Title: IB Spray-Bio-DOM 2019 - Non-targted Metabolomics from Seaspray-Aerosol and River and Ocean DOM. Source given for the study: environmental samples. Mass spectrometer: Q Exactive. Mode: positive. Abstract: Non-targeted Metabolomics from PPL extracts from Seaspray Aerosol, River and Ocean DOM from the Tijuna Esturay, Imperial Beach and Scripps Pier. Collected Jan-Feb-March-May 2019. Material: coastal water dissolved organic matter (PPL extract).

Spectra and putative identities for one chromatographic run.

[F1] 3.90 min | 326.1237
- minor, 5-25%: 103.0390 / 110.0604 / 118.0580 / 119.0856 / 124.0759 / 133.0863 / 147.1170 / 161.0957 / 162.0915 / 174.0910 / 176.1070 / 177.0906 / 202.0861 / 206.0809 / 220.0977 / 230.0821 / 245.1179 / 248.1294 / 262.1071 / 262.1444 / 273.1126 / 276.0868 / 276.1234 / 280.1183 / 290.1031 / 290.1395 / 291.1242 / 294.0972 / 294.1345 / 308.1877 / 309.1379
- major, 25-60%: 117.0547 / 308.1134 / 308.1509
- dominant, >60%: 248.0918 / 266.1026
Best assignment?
Composition C15H20NO7+; not identified further. (p = 1.00).
Fragment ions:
  103.0390 C4H7O3+
  110.0604 C6H8NO+
  117.0547 C5H9O3+
  119.0856 C9H11+
  124.0759 C7H10NO+
  133.0863 C6H13O3+
  147.1170 C11H15+
  161.0957 C11H13O+
  162.0915 C10H12NO+
  174.0910 C11H12NO+
  176.1070 C11H14NO+
  177.0906 C11H13O2+
  202.0861 C12H12NO2+
  206.0809 C11H12NO3+
  220.0977 C12H14NO3+
  230.0821 C13H12NO3+ (loss of C2H8O4)
  248.0918 C13H14NO4+ (loss of C2H6O3)
  262.1071 C14H16NO4+ (loss of CH2O2 + H2O)
  266.1026 C13H16NO5+ (loss of C2H4O2)
  276.0868 C14H14NO5+ (loss of CH6O2)
  280.1183 C14H18NO5+ (loss of CH2O2)
  290.1031 C15H16NO5+ (loss of 2 H2O)
  294.0972 C14H16NO6+ (loss of CH4O)
  308.1134 C15H18NO6+ (loss of H2O)

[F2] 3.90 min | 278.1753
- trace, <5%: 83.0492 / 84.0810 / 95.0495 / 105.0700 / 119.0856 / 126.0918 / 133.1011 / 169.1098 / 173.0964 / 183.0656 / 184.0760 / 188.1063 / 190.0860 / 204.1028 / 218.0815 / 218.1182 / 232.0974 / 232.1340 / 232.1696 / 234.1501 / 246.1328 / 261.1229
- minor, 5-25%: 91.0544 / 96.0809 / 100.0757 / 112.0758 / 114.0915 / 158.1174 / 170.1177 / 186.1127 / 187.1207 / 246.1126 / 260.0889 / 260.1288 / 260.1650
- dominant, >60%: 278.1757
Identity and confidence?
Composition C16H24NO3+; not identified further. (p = 0.97).
Fragment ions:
  83.0492 C5H7O+
  84.0810 C5H10N+
  91.0544 C7H7+
  95.0495 C6H7O+
  96.0809 C6H10N+
  100.0757 C5H10NO+
  105.0700 C8H9+
  112.0758 C6H10NO+
  114.0915 C6H12NO+
  119.0856 C9H11+
  126.0918 C7H12NO+
  133.1011 C10H13+
  158.1174 C8H16NO2+
  170.1177 C9H16NO2+
  173.0964 C12H13O+
  186.1127 C9H16NO3+ (loss of C7H8)
  188.1063 C12H14NO+ (loss of C4H10O2)
  190.0860 C11H12NO2+ (loss of C5H12O)
  204.1028 C12H14NO2+ (loss of C4H10O)
  218.1182 C13H16NO2+ (loss of C3H8O)
  232.1340 C14H18NO2+ (loss of C2H6O)
  232.1696 C15H22NO+ (loss of CH2O2)
  260.1650 C16H22NO2+ (loss of H2O)
  278.1757 C16H24NO3+ (precursor)

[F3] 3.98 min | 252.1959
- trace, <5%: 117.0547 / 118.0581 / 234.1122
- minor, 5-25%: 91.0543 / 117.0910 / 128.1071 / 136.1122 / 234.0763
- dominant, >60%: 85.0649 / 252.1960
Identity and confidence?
Composition C15H26NO2+; not identified further. (p = 0.98).
Fragment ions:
  85.0649 C5H9O+
  91.0543 C7H7+
  117.0910 C6H13O2+
  128.1071 C7H14NO+
  136.1122 C9H14N+
  252.1960 C15H26NO2+ (precursor)

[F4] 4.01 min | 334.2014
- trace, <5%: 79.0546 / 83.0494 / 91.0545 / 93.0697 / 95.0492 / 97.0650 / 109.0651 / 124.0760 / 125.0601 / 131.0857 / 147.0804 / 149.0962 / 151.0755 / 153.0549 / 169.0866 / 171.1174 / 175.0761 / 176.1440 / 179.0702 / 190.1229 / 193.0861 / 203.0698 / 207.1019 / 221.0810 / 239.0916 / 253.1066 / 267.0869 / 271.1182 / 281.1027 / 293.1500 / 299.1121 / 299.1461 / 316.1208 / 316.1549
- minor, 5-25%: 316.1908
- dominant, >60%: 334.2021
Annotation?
Composition C19H28NO4+; not identified further. (p = 0.98).
Fragment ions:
  79.0546 C6H7+
  83.0494 C5H7O+
  91.0545 C7H7+
  93.0697 C7H9+
  95.0492 C6H7O+
  97.0650 C6H9O+
  109.0651 C7H9O+
  124.0760 C7H10NO+
  125.0601 C7H9O2+
  131.0857 C10H11+
  147.0804 C10H11O+
  149.0962 C10H13O+
  151.0755 C9H11O2+
  153.0549 C8H9O3+
  169.0866 C9H13O3+
  171.1174 C13H15+
  175.0761 C11H11O2+
  176.1440 C12H18N+
  179.0702 C10H11O3+
  190.1229 C12H16NO+
  193.0861 C11H13O3+
  203.0698 C12H11O3+
  207.1019 C12H15O3+
  221.0810 C12H13O4+
  316.1908 C19H26NO3+ (loss of H2O)
  334.2021 C19H28NO4+ (precursor)

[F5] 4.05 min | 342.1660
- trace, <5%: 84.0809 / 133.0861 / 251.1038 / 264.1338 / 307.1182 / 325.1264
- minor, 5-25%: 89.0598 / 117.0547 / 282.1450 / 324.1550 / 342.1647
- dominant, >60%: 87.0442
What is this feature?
Tentative composition C15H24N3O6+. (p = 0.71).
Fragment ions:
  84.0809 C5H10N+
  87.0442 C4H7O2+
  89.0598 C4H9O2+
  117.0547 C5H9O3+
  133.0861 C6H13O3+
  251.1038 C12H15N2O4+ (loss of C3H9NO2)
  264.1338 C13H18N3O3+ (loss of C2H6O3)
  282.1450 C13H20N3O4+ (loss of C2H4O2)
  324.1550 C15H22N3O5+ (loss of H2O)
  342.1647 C15H24N3O6+ (precursor)

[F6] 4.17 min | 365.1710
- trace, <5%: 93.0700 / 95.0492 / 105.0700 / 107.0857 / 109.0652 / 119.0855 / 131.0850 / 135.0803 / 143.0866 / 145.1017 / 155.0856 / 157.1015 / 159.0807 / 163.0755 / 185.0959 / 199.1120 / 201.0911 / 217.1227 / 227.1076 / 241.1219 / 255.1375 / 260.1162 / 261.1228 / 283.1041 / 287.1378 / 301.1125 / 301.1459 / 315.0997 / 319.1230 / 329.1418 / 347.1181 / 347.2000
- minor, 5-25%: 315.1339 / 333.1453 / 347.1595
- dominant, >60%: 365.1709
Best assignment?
C18H25N2O6+; most likely C18H24N2O6 as [M+H]+. No structure assigned. (p = 0.79).
Fragment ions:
  93.0700 C7H9+
  95.0492 C6H7O+
  105.0700 C8H9+
  107.0857 C8H11+
  109.0652 C7H9O+
  119.0855 C9H11+
  131.0850 C10H11+
  135.0803 C9H11O+
  143.0866 C11H11+
  145.1017 C11H13+
  155.0856 C12H11+
  157.1015 C12H13+
  159.0807 C11H11O+
  163.0755 C10H11O2+
  185.0959 C13H13O+
  199.1120 C14H15O+
  201.0911 C13H13O2+
  217.1227 C14H17O2+
  227.1076 C15H15O2+
  241.1219 C16H17O2+
  255.1375 C17H19O2+
  260.1162 C14H16N2O3+•
  261.1228 C14H17N2O3+
  315.1339 C17H19N2O4+ (loss of CH6O2)
  333.1453 C17H21N2O5+ (loss of CH4O)
  347.1595 C18H23N2O5+ (loss of H2O)
  365.1709 C18H25N2O6+ (precursor)

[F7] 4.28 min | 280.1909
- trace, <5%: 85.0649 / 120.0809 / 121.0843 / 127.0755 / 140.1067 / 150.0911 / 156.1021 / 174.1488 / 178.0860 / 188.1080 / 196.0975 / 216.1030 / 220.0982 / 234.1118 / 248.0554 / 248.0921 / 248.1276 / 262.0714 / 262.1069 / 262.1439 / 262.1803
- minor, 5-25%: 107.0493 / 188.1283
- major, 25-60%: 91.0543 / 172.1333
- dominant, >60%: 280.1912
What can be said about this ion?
C16H26NO3+; most likely C16H25NO3 as [M+H]+. No structure assigned. (p = 0.91).
Fragment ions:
  85.0649 C5H9O+
  91.0543 C7H7+
  107.0493 C7H7O+
  120.0809 C8H10N+
  127.0755 C7H11O2+
  140.1067 C8H14NO+
  150.0911 C9H12NO+
  156.1021 C8H14NO2+
  172.1333 C9H18NO2+
  174.1488 C9H20NO2+
  178.0860 C10H12NO2+
  188.1283 C9H18NO3+ (loss of C7H8)
  196.0975 C10H14NO3+ (loss of C6H12)
  262.1803 C16H24NO2+ (loss of H2O)
  280.1912 C16H26NO3+ (precursor)

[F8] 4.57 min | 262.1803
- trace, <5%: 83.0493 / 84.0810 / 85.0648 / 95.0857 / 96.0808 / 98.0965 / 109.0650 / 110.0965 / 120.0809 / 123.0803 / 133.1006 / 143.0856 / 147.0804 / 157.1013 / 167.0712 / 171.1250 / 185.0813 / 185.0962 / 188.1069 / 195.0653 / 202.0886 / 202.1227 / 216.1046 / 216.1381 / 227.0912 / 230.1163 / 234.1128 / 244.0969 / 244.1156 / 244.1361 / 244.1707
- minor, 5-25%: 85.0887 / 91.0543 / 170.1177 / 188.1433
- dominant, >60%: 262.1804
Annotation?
Composition C16H24NO2+; not identified further. (p = 1.00).
Fragment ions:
  83.0493 C5H7O+
  84.0810 C5H10N+
  85.0648 C5H9O+
  91.0543 C7H7+
  95.0857 C7H11+
  96.0808 C6H10N+
  98.0965 C6H12N+
  109.0650 C7H9O+
  110.0965 C7H12N+
  120.0809 C8H10N+
  123.0803 C8H11O+
  133.1006 C10H13+
  143.0856 C11H11+
  147.0804 C10H11O+
  157.1013 C12H13+
  170.1177 C9H16NO2+ (loss of C7H8)
  185.0962 C13H13O+ (loss of C3H11NO)
  188.1069 C12H14NO+ (loss of C4H10O)
  188.1433 C13H18N+ (loss of C3H6O2)
  202.1227 C13H16NO+ (loss of C3H8O)
  216.1381 C14H18NO+ (loss of C2H6O)
  244.1707 C16H22NO+ (loss of H2O)
  262.1804 C16H24NO2+ (precursor)

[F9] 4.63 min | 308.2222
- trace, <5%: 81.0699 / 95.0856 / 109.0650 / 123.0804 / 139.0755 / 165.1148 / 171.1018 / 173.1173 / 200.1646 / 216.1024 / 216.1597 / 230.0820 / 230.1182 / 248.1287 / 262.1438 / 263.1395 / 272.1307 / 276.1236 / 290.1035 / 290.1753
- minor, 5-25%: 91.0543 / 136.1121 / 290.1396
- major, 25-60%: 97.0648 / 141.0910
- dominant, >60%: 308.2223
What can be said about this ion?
Composition C18H30NO3+; not identified further. (p = 0.99).
Fragment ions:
  81.0699 C6H9+
  91.0543 C7H7+
  95.0856 C7H11+
  97.0648 C6H9O+
  109.0650 C7H9O+
  123.0804 C8H11O+
  136.1121 C9H14N+
  139.0755 C8H11O2+
  141.0910 C8H13O2+
  171.1018 C9H15O3+
  173.1173 C9H17O3+
  200.1646 C11H22NO2+
  216.1597 C11H22NO3+ (loss of C7H8)
  308.2223 C18H30NO3+ (precursor)

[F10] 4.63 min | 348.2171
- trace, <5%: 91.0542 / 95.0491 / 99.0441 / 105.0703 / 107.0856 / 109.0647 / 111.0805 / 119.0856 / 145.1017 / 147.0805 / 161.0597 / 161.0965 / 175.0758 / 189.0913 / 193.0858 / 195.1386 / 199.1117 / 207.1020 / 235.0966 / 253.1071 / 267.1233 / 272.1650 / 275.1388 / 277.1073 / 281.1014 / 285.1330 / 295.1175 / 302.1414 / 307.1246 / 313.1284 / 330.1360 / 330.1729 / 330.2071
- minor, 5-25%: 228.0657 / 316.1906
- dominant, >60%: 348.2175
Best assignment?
Composition C20H30NO4+; not identified further. (p = 0.91).
Fragment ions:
  91.0542 C7H7+
  95.0491 C6H7O+
  99.0441 C5H7O2+
  105.0703 C8H9+
  107.0856 C8H11+
  109.0647 C7H9O+
  111.0805 C7H11O+
  119.0856 C9H11+
  145.1017 C11H13+
  147.0805 C10H11O+
  161.0597 C10H9O2+
  161.0965 C11H13O+
  175.0758 C11H11O2+
  189.0913 C12H13O2+
  193.0858 C11H13O3+
  195.1386 C12H19O2+
  199.1117 C14H15O+
  207.1020 C12H15O3+
  235.0966 C13H15O4+
  272.1650 C17H22NO2+ (loss of C3H8O2)
  316.1906 C19H26NO3+ (loss of CH4O)
  330.2071 C20H28NO3+ (loss of H2O)
  348.2175 C20H30NO4+ (precursor)

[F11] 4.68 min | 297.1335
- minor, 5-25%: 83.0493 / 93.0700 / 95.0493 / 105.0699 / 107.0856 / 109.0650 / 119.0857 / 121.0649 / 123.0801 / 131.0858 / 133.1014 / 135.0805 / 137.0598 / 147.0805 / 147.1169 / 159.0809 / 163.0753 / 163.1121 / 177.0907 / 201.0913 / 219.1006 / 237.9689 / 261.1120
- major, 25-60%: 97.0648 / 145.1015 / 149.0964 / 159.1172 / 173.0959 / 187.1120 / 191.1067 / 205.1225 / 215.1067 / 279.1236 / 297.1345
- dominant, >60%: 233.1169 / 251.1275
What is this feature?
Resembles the [M+H-H2O]+ spectrum of artemisinin (CC1CCC2C(C)C(=O)OC3OC4(C)CCC1C32OO4, m/z 265.1434); the precursor differs by +O2. That gives C15H21O6+. Treat the relationship as a lead only.
Fragment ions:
  93.0700 C7H9+
  95.0493 C6H7O+
  97.0648 C6H9O+
  105.0699 C8H9+
  107.0856 C8H11+
  109.0650 C7H9O+
  119.0857 C9H11+
  121.0649 C8H9O+
  123.0801 C8H11O+
  131.0858 C10H11+
  133.1014 C10H13+
  135.0805 C9H11O+
  137.0598 C8H9O2+
  145.1015 C11H13+
  147.0805 C10H11O+
  149.0964 C10H13O+
  159.0809 C11H11O+
  159.1172 C12H15+
  163.0753 C10H11O2+
  163.1121 C11H15O+
  173.0959 C12H13O+
  177.0907 C11H13O2+
  187.1120 C13H15O+
  191.1067 C12H15O2+
  205.1225 C13H17O2+ (loss of C2H4O4)
  215.1067 C14H15O2+ (loss of CH6O4)
  233.1169 C14H17O3+ (loss of CH2O2 + H2O)
  251.1275 C14H19O4+ (loss of CH2O2)
  261.1120 C15H17O4+ (loss of 2 H2O)
  279.1236 C15H19O5+ (loss of H2O)
  297.1345 C15H21O6+ (precursor)

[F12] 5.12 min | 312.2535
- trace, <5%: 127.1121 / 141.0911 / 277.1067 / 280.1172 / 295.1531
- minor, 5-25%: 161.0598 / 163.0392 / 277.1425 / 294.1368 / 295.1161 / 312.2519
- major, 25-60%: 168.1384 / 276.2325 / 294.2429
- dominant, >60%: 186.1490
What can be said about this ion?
C18H34NO3+; most likely C18H33NO3 as [M+H]+. No structure assigned. (p = 0.84).
Fragment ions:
  127.1121 C8H15O+
  141.0911 C8H13O2+
  168.1384 C10H18NO+
  186.1490 C10H20NO2+
  276.2325 C18H30NO+ (loss of 2 H2O)
  294.2429 C18H32NO2+ (loss of H2O)
  312.2519 C18H34NO3+ (precursor)

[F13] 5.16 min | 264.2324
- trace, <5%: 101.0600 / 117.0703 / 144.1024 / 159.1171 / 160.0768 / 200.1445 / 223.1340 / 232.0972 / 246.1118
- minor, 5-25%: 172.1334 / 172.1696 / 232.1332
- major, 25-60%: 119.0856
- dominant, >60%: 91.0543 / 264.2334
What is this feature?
C17H30NO+; most likely C17H29NO as [M+H]+. No structure assigned. (p = 0.95).
Fragment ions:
  91.0543 C7H7+
  117.0703 C9H9+
  119.0856 C9H11+
  172.1696 C10H22NO+ (loss of C7H8)
  264.2334 C17H30NO+ (precursor)

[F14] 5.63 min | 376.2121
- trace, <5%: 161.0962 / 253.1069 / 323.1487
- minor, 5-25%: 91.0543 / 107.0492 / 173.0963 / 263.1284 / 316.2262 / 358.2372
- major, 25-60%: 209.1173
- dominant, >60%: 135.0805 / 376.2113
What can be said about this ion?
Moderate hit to Bisphenol A (2,3-dihydroxypropyl) glycidyl ether, CC(C)(c1ccc(OCC(O)CO)cc1)c1ccc(OCC2CO2)cc1; C21H26O5 as [M+NH4]+. The formula is firmer than the structure.
Fragment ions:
  91.0543 C7H7+
  107.0492 C7H7O+
  135.0805 C9H11O+
  161.0962 C11H13O+
  173.0963 C12H13O+
  209.1173 C12H17O3+
  376.2113 C21H30NO5+ (precursor)

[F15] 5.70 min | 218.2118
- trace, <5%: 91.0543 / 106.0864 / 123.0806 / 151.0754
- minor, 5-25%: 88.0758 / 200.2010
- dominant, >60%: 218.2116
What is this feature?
Composition C12H28NO2+; not identified further. (p = 1.00).
Fragment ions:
  200.2010 C12H26NO+ (loss of H2O)
  218.2116 C12H28NO2+ (precursor)

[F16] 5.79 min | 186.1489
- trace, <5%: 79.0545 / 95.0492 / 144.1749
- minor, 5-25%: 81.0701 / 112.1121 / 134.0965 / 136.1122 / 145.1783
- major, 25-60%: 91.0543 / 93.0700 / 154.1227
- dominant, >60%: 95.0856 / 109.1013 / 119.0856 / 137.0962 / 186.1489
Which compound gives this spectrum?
Composition C10H20NO2+; not identified further. (p = 1.00).
Fragment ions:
  79.0545 C6H7+
  81.0701 C6H9+
  91.0543 C7H7+ (loss of C3H13NO2)
  93.0700 C7H9+ (loss of C3H11NO2)
  95.0492 C6H7O+ (loss of C4H13NO)
  95.0856 C7H11+ (loss of C3H9NO2)
  109.1013 C8H13+ (loss of C2H7NO2)
  112.1121 C7H14N+ (loss of C3H6O2)
  119.0856 C9H11+ (loss of CH9NO2)
  134.0965 C9H12N+ (loss of CH8O2)
  136.1122 C9H14N+ (loss of CH6O2)
  137.0962 C9H13O+ (loss of CH7NO)
  154.1227 C9H16NO+ (loss of CH4O)
  186.1489 C10H20NO2+ (precursor)

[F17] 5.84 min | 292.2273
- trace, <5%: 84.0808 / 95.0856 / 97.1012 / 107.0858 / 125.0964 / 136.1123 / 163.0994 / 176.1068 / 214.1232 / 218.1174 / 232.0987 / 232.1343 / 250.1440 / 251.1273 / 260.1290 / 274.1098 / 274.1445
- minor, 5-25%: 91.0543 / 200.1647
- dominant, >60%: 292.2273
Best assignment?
Composition C18H30NO2+; not identified further. (p = 0.99).
Ranked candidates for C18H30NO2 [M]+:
  C[N+](C)(CCCCCCCCC(=O)O)Cc1ccccc1 (in silico), p=0.08
  COC(=O)CCCCCCC[N+](C)(C)Cc1ccccc1 (in silico), p=0.04
  not listed, p=0.88
Fragment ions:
  84.0808 C5H10N+
  91.0543 C7H7+
  95.0856 C7H11+
  97.1012 C7H13+
  107.0858 C8H11+
  125.0964 C8H13O+
  136.1123 C9H14N+
  163.0994 C10H13NO+•
  176.1068 C11H14NO+
  200.1647 C11H22NO2+ (loss of C7H8)
  292.2273 C18H30NO2+ (precursor)

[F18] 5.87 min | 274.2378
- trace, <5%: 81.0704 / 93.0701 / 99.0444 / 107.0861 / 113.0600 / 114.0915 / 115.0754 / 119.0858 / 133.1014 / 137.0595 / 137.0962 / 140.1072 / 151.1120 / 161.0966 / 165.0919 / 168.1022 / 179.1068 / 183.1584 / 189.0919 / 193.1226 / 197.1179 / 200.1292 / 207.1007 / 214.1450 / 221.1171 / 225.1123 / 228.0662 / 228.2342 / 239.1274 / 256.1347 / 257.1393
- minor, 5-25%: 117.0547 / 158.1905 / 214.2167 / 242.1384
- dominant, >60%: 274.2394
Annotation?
Composition C15H32NO3+; not identified further. (p = 0.93).
Fragment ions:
  81.0704 C6H9+
  93.0701 C7H9+
  99.0444 C5H7O2+
  107.0861 C8H11+
  113.0600 C6H9O2+
  114.0915 C6H12NO+
  115.0754 C6H11O2+
  117.0547 C5H9O3+
  119.0858 C9H11+
  133.1014 C10H13+
  137.0962 C9H13O+
  140.1072 C8H14NO+
  158.1905 C10H24N+
  214.2167 C13H28NO+ (loss of C2H4O2)
  274.2394 C15H32NO3+ (precursor)
